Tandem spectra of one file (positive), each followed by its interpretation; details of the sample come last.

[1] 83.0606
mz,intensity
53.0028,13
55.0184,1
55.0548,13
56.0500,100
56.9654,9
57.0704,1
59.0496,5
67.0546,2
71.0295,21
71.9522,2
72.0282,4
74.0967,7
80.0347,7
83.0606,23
Likely formula C4H6N2 ([M+H]+, ion C4H7N2+). RT 0.0 min.
Structure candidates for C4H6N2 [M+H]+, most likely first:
  Fomepizole, Cc1cn[nH]c1 (0.35)
  4-methylimidazole, Cc1cnc[nH]1 (0.06)
  not listed (0.59)
Assigned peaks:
  83.0606 C4H7N2+ (precursor)
  56.0500 C3H6N+ loss of HCN

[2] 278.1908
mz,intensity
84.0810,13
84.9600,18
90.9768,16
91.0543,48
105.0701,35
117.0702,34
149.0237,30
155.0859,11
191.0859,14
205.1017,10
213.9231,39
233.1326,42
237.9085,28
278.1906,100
Ion formula C20H24N+; adduct and structure open. Likely class: Dibenzocycloheptenes. RT 0.1 min.
Assigned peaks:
  278.1906 C20H24N+ (precursor)
  233.1326 C18H17+ loss of C2H7N
  205.1017 C16H13+ loss of C4H11N
  191.0859 C15H11+ loss of C5H13N
  155.0859 C12H11+
  117.0702 C9H9+
  105.0701 C8H9+
  91.0543 C7H7+
  84.0810 C5H10N+

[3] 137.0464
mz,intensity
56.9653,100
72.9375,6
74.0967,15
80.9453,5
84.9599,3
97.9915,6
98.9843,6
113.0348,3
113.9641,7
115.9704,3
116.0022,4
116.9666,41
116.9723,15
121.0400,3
No confident match or formula. RT 0.1 min.

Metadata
Organism: Mus musculus
Acquired on: Q Exactive
Study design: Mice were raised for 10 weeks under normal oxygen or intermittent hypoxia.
Sample: material: aorta
Study: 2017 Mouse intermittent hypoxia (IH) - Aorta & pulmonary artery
